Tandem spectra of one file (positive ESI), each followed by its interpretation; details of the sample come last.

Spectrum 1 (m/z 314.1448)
strong (>30%): 97.0290 [C5H5O2+] 115.0394 [C5H7O3+] 133.0497 [C5H9O4+] 85.0291 [C4H5O2+] 211.0608 [C10H11O5+]
medium (5-30%): 229.0712 [C10H13O6+ (loss of CH11NO3)] 136.0620 247.0817 [C10H15O7+ (loss of CH9NO2)] 87.0449 [C4H7O2+] 129.0555 [C6H9O3+] 265.0927 [C10H17O8+ (loss of CH7NO)] 150.0766 [C5H12NO4+] 169.0493 [C8H9O4+] 157.0498 [C7H9O4+]
weak (<5%): 230.1855 103.0395 [C4H7O3+] 127.0395 [C6H7O3+] 295.7548 99.0446 257.9544 91.0249 165.0769
Annotation?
C11H24NO9+; most likely C11H20O9 as [M+NH4]+. No structure assigned. Likely class: Organooxygen compounds. Estimated probability 0.96. Observed at 40 s.

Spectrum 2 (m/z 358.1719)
strong (>30%): 85.0291 [C4H5O2+] 129.0549 [C6H9O3+]
medium (5-30%): 145.0500 [C6H9O4+] 163.0603 [C6H11O5+] 127.0391 [C6H7O3+] 147.0656 [C6H11O4+] 97.0291 [C5H5O2+] 111.0446 [C6H7O2+] 91.0396 [C3H7O3+] 87.0449 [C4H7O2+] 83.0499 [C5H7O+] 75.0447 [C3H7O2+] 99.0446 [C5H7O2+]
weak (<5%): 309.1194 [C12H21O9+ (loss of CH7NO)] 255.0863 [C12H15O6+] 115.0394 159.0653 289.9500 147.9713
What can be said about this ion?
C13H28NO10+; most likely C13H24O10 as [M+NH4]+. No structure assigned. Likely class: Organooxygen compounds. Estimated probability 0.97. Observed at 40 s.

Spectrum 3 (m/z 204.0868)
strong (>30%): 138.0552 [C7H8NO2+ (loss of CH6O3)] 126.0554 [C6H8NO2+ (loss of C2H6O3)] 144.0658 [C6H10NO3+ (loss of C2H4O2)]
medium (5-30%): 84.0451 [C4H6NO+] 96.0450 [C5H6NO+] 98.0607 [C5H8NO+] 144.9585 168.0658 [C8H10NO3+ (loss of 2 H2O)] 186.0764 [C8H12NO4+ (loss of H2O)] 128.9510 97.0290 [C5H5O2+]
weak (<5%): 109.0290 [C6H5O2+ (loss of C2H9NO3)] 204.0859 [C8H14NO5+ (precursor)] 127.0393 99.0447 162.9682
What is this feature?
The ion is C8H14NO5+. Likely class: Organooxygen compounds. May be an in-source fragment. Estimated probability 1.00. Observed at 47 s.

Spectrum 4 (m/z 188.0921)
strong (>30%): 85.0291 [C4H5O2+] 111.0445 [C6H7O2+ (loss of C2H7NO2)] 83.0499 [C5H7O+] 84.0451 [C4H6NO+]
medium (5-30%): 128.0709 [C6H10NO2+ (loss of C2H4O2)] 129.0549 [C6H9O3+ (loss of C2H5NO)] 146.0813 [C6H12NO3+ (loss of C2H2O)] 86.0607 [C4H8NO+] 188.0929 [C8H14NO4+ (precursor)] 110.0604 [C6H8NO+ (loss of C2H6O3)] 126.0555 [C6H8NO2+ (loss of C2H6O2)]
weak (<5%): 170.0817 [C8H12NO3+ (loss of H2O)] 156.0771 114.0558 105.9354 100.0761
Which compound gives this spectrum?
The ion is C8H14NO4+. Likely class: Organooxygen compounds. May be an in-source fragment. Estimated probability 1.00. Observed at 52 s.

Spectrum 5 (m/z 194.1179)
strong (>30%): 194.1182 [C11H16NO2+ (precursor)] 135.0443 [C8H7O2+ (loss of C3H9N)]
medium (5-30%): 107.0496 [C7H7O+ (loss of C4H9NO)]
Best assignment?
The ion is C11H16NO2+. Estimated probability 0.99. Observed at 53 s.

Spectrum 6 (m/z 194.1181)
strong (>30%): 194.1181 [C11H16NO2+ (precursor)] 135.0443 [C8H7O2+ (loss of C3H9N)]
weak (<5%): 107.0496 [C7H7O+ (loss of C4H9NO)]
Which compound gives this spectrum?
The ion is C11H16NO2+. Estimated probability 0.99. Observed at 58 s.

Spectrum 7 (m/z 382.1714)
strong (>30%): 126.0553 [C6H8NO2+] 138.0552 [C7H8NO2+] 186.0764 [C8H12NO4+] 144.0658 [C6H10NO3+] 204.0869 [C8H14NO5+] 168.0657 [C8H10NO3+]
medium (5-30%): 84.0451 [C4H6NO+] 96.0451 [C5H6NO+] 98.0608 [C5H8NO+] 108.0451 [C6H6NO+] 270.0977 [C12H16NO6+] 127.0394 [C6H7O3+] 332.1351 [C14H22NO8+ (loss of CH6O2)] 290.1238 [C12H20NO7+ (loss of C3H8O3)] 97.0291 [C5H5O2+] 111.0447 [C6H7O2+] 210.0762 [C10H12NO4+]
weak (<5%): 109.0285 [C6H5O2+] 192.0658 [C10H10NO3+] 236.0932 83.0496 218.0824
Best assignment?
C15H28NO10+; most likely C15H27NO10 as [M+H]+. No structure assigned. Likely class: Organooxygen compounds. Estimated probability 0.99. Observed at 61 s.

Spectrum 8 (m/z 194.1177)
strong (>30%): 194.1177 [C11H16NO2+ (precursor)] 135.0443 [C8H7O2+ (loss of C3H9N)]
weak (<5%): 107.0497 [C7H7O+ (loss of C4H9NO)] 176.0708
Which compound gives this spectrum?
The ion is C11H16NO2+. Estimated probability 0.99. Observed at 66 s.

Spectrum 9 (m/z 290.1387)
strong (>30%): 290.1390 [C16H20NO4+ (precursor)]
medium (5-30%): 141.0700 [C11H9+] 167.0856 [C13H11+] 258.1130 [C15H16NO3+ (loss of CH4O)] 182.0972 [C13H12N+] 155.0860 [C12H11+]
weak (<5%): 169.1015 [C13H13+] 198.0916 [C13H12NO+ (loss of C3H8O3)] 181.0969 196.1125 [C14H14N+ (loss of C2H6O4)] 213.0914 [C14H13O2+ (loss of C2H7NO2)] 171.0807 [C12H11O+] 154.0778 [C12H10+•] 129.0706 [C10H9+] 212.1069 [C14H14NO+ (loss of C2H6O3)] 200.1063 170.0968 [C12H12N+] 195.0815 [C14H11O+ (loss of C2H9NO3)] 241.1099 157.1011 [C12H13+] 194.0965 [C14H12N+ (loss of C2H8O4)] 168.0809 [C12H10N+]
Which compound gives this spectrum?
The ion is C16H20NO4+. Estimated probability 1.00. Observed at 73 s.

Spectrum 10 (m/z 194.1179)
strong (>30%): 194.1178 [C11H16NO2+ (precursor)] 91.0549 [C7H7+] 135.0443 [C8H7O2+ (loss of C3H9N)]
medium (5-30%): 102.0555 [C4H8NO2+ (loss of C7H8)] 107.0497 [C7H7O+ (loss of C4H9NO)]
weak (<5%): 151.0809
What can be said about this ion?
The ion is C11H16NO2+. Estimated probability 1.00. Observed at 93 s.
Chance of each structure for C11H16NO2 [M]+: benzyl-(carboxymethyl)-dimethylazanium, C[N+](C)(CC(=O)O)Cc1ccccc1 (0.06); (4-carboxyphenyl)methyl-trimethylazanium, C[N+](C)(C)Cc1ccc(C(=O)O)cc1 (0.04); not listed (0.90)

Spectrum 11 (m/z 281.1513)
strong (>30%): 120.0812 [C8H10N+]
medium (5-30%): 84.0451 [C4H6NO+] 246.1125 [C14H16NO3+ (loss of H2O + NH3)] 144.0657 [C6H10NO3+] 263.1394 [C14H19N2O3+ (loss of H2O)] 281.1501 [C14H21N2O4+ (precursor)]
weak (<5%): 186.0915 138.0912 245.1292 103.0547 116.0710
Which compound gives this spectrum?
C14H21N2O4+; most likely C14H20N2O4 as [M+H]+. No structure assigned. Likely class: Carboxylic acids and derivatives. Estimated probability 0.98. Observed at 114 s.
Chance of each structure for C14H20N2O4 [M+H]+: COC(=O)C(N)CCC(=O)NCC(O)c1ccccc1 (in silico) (0.12); not listed (0.88)

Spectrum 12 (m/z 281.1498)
strong (>30%): 120.0812 [C8H10N+] 121.0652 [C8H9O+]
medium (5-30%): 84.0451 [C4H6NO+] 144.0657 [C6H10NO3+] 281.1507 [C14H21N2O4+ (precursor)] 246.1126 [C14H16NO3+ (loss of H2O + NH3)] 263.1391 [C14H19N2O3+ (loss of H2O)] 264.1223 138.0914 [C8H12NO+]
weak (<5%): 186.0915 [C12H12NO+ (loss of C2H9NO3)] 245.1291
Annotation?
C14H21N2O4+; most likely C14H20N2O4 as [M+H]+. No structure assigned. Likely class: Carboxylic acids and derivatives. Estimated probability 0.97. Observed at 124 s.
Chance of each structure for C14H20N2O4 [M+H]+: COC(=O)C(N)CCC(=O)NCC(O)c1ccccc1 (in silico) (0.12); not listed (0.88)

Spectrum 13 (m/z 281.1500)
strong (>30%): 245.1288 [C14H17N2O2+ (loss of 2 H2O)] 98.0606 [C5H8NO+] 120.0812 [C8H10N+]
medium (5-30%): 84.0451 [C4H6NO+] 231.1131 [C13H15N2O2+ (loss of CH6O2)] 263.1395 [C14H19N2O3+ (loss of H2O)] 281.1499 [C14H21N2O4+ (precursor)] 116.0710 [C5H10NO2+] 136.0620 [C4H10NO4+] 162.0414
weak (<5%): 186.0915 [C12H12NO+ (loss of C2H9NO3)] 148.0759
What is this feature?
C14H21N2O4+; most likely C14H20N2O4 as [M+H]+. No structure assigned. Likely class: Carboxylic acids and derivatives. Estimated probability 0.98. Observed at 148 s.

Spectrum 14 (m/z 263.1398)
strong (>30%): 98.0606 [C5H8NO+] 245.1286 [C14H17N2O2+ (loss of H2O)]
medium (5-30%): 263.1391 [C14H19N2O3+ (precursor)] 120.0812 [C8H10N+] 99.0446 [C5H7O2+] 245.0934 84.0449 [C4H6NO+]
weak (<5%): 116.0710 231.1134
Which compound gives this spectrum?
Ion formula probably C14H19N2O3+. Estimated probability 0.64. Observed at 148 s.

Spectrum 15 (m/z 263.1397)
strong (>30%): 263.1397 [C14H19N2O3+ (precursor)] 98.0607 [C5H8NO+] 245.1289 [C14H17N2O2+ (loss of H2O)]
medium (5-30%): 120.0812 [C8H10N+] 130.0867 [C6H12NO2+] 116.0710 [C5H10NO2+] 185.1081 [C12H13N2+ (loss of C2H6O3)] 231.1131 [C13H15N2O2+ (loss of CH4O)] 245.0939 84.0452 [C4H6NO+] 218.1186 [C13H16NO2+ (loss of CH3NO)]
weak (<5%): 203.1190 217.0976 203.0827 231.0772
Which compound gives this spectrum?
Ion formula probably C14H19N2O3+. Estimated probability 0.64. Observed at 153 s.

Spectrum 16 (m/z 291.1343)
strong (>30%): 231.1131 [C13H15N2O2+ (loss of C2H4O2)] 259.1081 [C14H15N2O3+ (loss of CH4O)] 291.1348 [C15H19N2O4+ (precursor)]
medium (5-30%): 273.1238 [C15H17N2O3+ (loss of H2O)] 231.0801 216.0902
weak (<5%): 245.1285 [C14H17N2O2+ (loss of CH2O2)] 162.0919 [C10H12NO+] 273.0872
Identity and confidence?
C15H19N2O4+; most likely C15H18N2O4 as [M+H]+. No structure assigned. Estimated probability 0.78. Observed at 154 s.

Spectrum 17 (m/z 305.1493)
strong (>30%): 273.1236 [C15H17N2O3+ (loss of CH4O)] 305.1514 [C16H21N2O4+ (precursor)] 245.1288 [C14H17N2O2+ (loss of C2H4O2)]
medium (5-30%): 255.1133 [C15H15N2O2+ (loss of CH6O2)] 287.1071
weak (<5%): 287.1398 [C16H19N2O3+ (loss of H2O)] 258.1003 273.0930 261.1246 261.1610
Best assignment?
C16H21N2O4+; most likely C16H20N2O4 as [M+H]+. No structure assigned. Estimated probability 0.95. Observed at 156 s.
Chance of each structure for C16H20N2O4 [M+H]+: Tomaymycin, CC=C1CC2C(OC)Nc3cc(O)c(OC)cc3C(=O)N2C1 (0.39); not listed (0.61)

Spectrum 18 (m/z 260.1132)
strong (>30%): 210.0764 [C10H12NO4+ (loss of CH6O2)] 150.0552 [C8H8NO2+] 182.0815 [C9H12NO3+ (loss of C2H6O3)]
medium (5-30%): 242.1027 [C11H16NO5+ (loss of H2O)] 128.0710 [C6H10NO2+] 228.0868 [C10H14NO5+ (loss of CH4O)]
weak (<5%): 156.0656
Which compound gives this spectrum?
C11H18NO6+; most likely C11H17NO6 as [M+H]+. No structure assigned. Likely class: Carboxylic acids and derivatives. Estimated probability 0.80. Observed at 163 s.

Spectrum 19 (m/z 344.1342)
strong (>30%): 309.0973 [C15H17O7+ (loss of H2O + NH3)] 327.1082 [C15H19O8+ (loss of NH3)] 309.1336 291.1228 89.0604 [C4H9O2+] 263.0919 [C14H15O5+ (loss of CH7NO3)] 281.1026 [C14H17O6+ (loss of CH5NO2)] 245.1171 291.0872 [C15H15O6+ (loss of 2 H2O + NH3)] 133.0864 [C6H13O3+] 249.0761 [C13H13O5+ (loss of C2H9NO3)]
medium (5-30%): 249.1124 [C14H17O4+ (loss of CH5NO4)] 203.1071 [C13H15O2+] 235.0971 [C13H15O4+] 177.0917 [C11H13O2+] 205.0864 [C12H13O3+] 217.0865 [C13H13O3+] 327.1456 219.1025 [C13H15O3+] 263.1280 221.0814 [C12H13O4+] 130.0868
Identity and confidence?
The ion is C15H22NO8+. Estimated probability 1.00. Observed at 175 s.

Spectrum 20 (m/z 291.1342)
strong (>30%): 130.0502 [C5H8NO3+] 120.0812 [C8H10N+] 291.1345 [C15H19N2O4+ (precursor)] 186.0917 [C12H12NO+]
medium (5-30%): 273.1237 [C15H17N2O3+ (loss of H2O)] 84.0451 [C4H6NO+] 231.1138 [C13H15N2O2+ (loss of C2H4O2)] 241.0975 [C14H13N2O2+ (loss of CH6O2)] 172.0607 [C7H10NO4+] 245.1304 [C14H17N2O2+ (loss of CH2O2)] 205.0982 [C11H13N2O2+ (loss of C4H6O2)]
weak (<5%): 249.1237 [C13H17N2O3+ (loss of C2H2O)] 232.0973 185.1078 259.1067
What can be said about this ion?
The ion is C15H19N2O4+. Likely class: Carboxylic acids and derivatives. Estimated probability 0.99. Observed at 178 s.

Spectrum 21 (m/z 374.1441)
strong (>30%): 339.1082 [C16H19O8+ (loss of H2O + NH3)] 293.1024 [C15H17O6+ (loss of CH7NO3)] 321.0973 [C16H17O7+ (loss of 2 H2O + NH3)] 321.1342 339.1451 357.1186 [C16H21O9+ (loss of NH3)] 311.1135 [C15H19O7+ (loss of CH5NO2)] 233.0807 [C13H13O4+] 265.1081 [C14H17O5+]
medium (5-30%): 275.0934 [C15H15O5+ (loss of CH9NO4)] 275.1271 189.0914 [C12H13O2+] 279.0878 [C14H15O6+ (loss of C2H9NO3)] 251.0920 [C13H15O5+] 177.0919 [C11H13O2+] 247.0973 [C14H15O4+] 303.1233 293.1378 261.0771 [C14H13O5+] 191.0702 [C11H11O3+] 325.0934 [C15H17O8+ (loss of CH7NO)] 205.0867 [C12H13O3+]
Best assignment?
C16H24NO9+; most likely C16H20O9 as [M+NH4]+. No structure assigned. Estimated probability 0.96. Observed at 179 s.

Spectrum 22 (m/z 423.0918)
strong (>30%): 273.0396 [C14H9O6+] 303.0501 [C15H11O7+] 327.0503 [C17H11O7+ (loss of C2H8O4)]
medium (5-30%): 299.0547 [C16H11O6+] 339.0504 [C18H11O7+ (loss of CH8O4)] 369.0604 [C19H13O8+ (loss of 3 H2O)] 351.0501 [C19H11O7+ (loss of H8O4)] 387.0712 [C19H15O9+ (loss of 2 H2O)] 357.0608 [C18H13O8+ (loss of CH6O3)] 285.0397 [C15H9O6+] 313.0707 [C17H13O6+] 257.0445 [C14H9O5+] 405.0811 [C19H17O10+ (loss of H2O)] 261.0396 [C13H9O6+]
weak (<5%): 245.0447 209.0446 323.0548 [C18H11O6+] 271.0602 [C15H11O5+] 121.0288 327.0858 339.0872 285.0757
Which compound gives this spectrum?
Mangiferin, C19H18O11, [M+H]+, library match (level 2). SMILES O=c1c2cc(O)c(O)cc2oc2cc(O)c(C3OC(CO)C(O)C(O)C3O)c(O)c12 Could also be 2-C-beta-Glucofuranosylmangiferin (O=c1c2cc(O)c(O)cc2oc2cc(O)c(C3OC(C(O)CO)C(O)C3O)c(O)c12). Compound class: Organoheterocyclic compounds > Benzopyrans. Observed at 181 s.

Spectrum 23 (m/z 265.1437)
strong (>30%): 175.0757 [C11H11O2+ (loss of C4H10O2)] 265.1460 [C15H21O4+ (precursor)] 135.0807 [C9H11O+] 247.1351 [C15H19O3+ (loss of H2O)] 203.1070 [C13H15O2+ (loss of C2H6O2)] 175.1119 [C12H15O+ (loss of C3H6O3)] 187.1120 [C13H15O+ (loss of C2H6O3)] 159.0808 [C11H11O+] 147.0806 [C10H11O+] 201.1276 [C14H17O+ (loss of CH2O2 + H2O)] 161.0963 [C11H13O+] 119.0859 [C9H11+] 159.1171 [C12H15+] 105.0704 [C8H9+] 95.0498 [C6H7O+] 173.0965 [C12H13O+ (loss of C3H8O3)] 165.0912 [C10H13O2+] 145.1015 [C11H13+] 193.0862 [C11H13O3+ (loss of C4H8O)] 121.0652 [C8H9O+] 131.0857 [C10H11+] 229.1224 [C15H17O2+ (loss of 2 H2O)]
Annotation?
The ion is C15H21O4+. Estimated probability 1.00. Observed at 185 s.

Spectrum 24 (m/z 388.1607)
strong (>30%): 353.1251 [C17H21O8+ (loss of H2O + NH3)] 335.1144 [C17H19O7+ (loss of 2 H2O + NH3)] 307.1193 [C16H19O6+ (loss of CH7NO3)] 325.1302 [C16H21O7+ (loss of CH5NO2)] 293.1040 [C15H17O6+ (loss of C2H9NO3)] 247.0972 [C14H15O4+] 289.1089 [C16H17O5+ (loss of CH9NO4)] 353.0869 335.1508 371.1355 [C17H23O9+ (loss of NH3)] 261.1128 [C15H17O4+] 317.1399 321.0988 [C16H17O7+ (loss of CH9NO2)] 235.0605
medium (5-30%): 275.0934 [C15H15O5+] 325.0931 [C15H17O8+ (loss of C2H9NO)] 279.1244 [C15H19O5+] 205.0865 [C12H13O3+] 233.0808 307.0822 [C15H15O7+ (loss of C2H11NO2)] 317.1035 [C17H17O6+ (loss of H9NO3)] 293.0673 [C14H13O7+ (loss of C3H13NO2)]
Identity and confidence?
The ion is C17H26NO9+. Likely class: Prenol lipids. Estimated probability 1.00. Observed at 187 s.

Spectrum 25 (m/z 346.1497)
strong (>30%): 311.1132 [C15H19O7+ (loss of H2O + NH3)] 265.1079 [C14H17O5+ (loss of CH7NO3)] 293.1023 [C15H17O6+ (loss of 2 H2O + NH3)] 293.1388 149.0600 [C9H9O2+] 283.1187 [C14H19O6+ (loss of CH5NO2)] 251.0916 [C13H15O5+ (loss of C2H9NO3)] 205.0863 [C12H13O3+] 311.1496 329.1235 [C15H21O8+ (loss of NH3)] 219.1021 [C13H15O3+] 233.0809 [C13H13O4+]
medium (5-30%): 191.1069 [C12H15O2+] 223.0963 [C12H15O4+] 297.0977 [C14H17O7+ (loss of CH7NO)] 247.0966 [C14H15O4+ (loss of CH9NO4)] 121.0652 [C8H9O+] 237.1126 [C13H17O4+] 177.0913 [C11H13O2+] 163.0751 [C10H11O2+] 233.1175 [C14H17O3+] 167.0703 [C9H11O3+]
Identity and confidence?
C15H24NO8+; most likely C15H20O8 as [M+NH4]+. No structure assigned. Estimated probability 0.95. Observed at 189 s.

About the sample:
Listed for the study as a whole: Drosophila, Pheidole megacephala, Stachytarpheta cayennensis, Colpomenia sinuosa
MS platform: Q Exactive
Latitude and longitude as deposited: 21.63 N, 158.05 W
Extract: methanol (100%)
Method: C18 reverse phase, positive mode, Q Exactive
Material: seawater dissolved organic matter
Title: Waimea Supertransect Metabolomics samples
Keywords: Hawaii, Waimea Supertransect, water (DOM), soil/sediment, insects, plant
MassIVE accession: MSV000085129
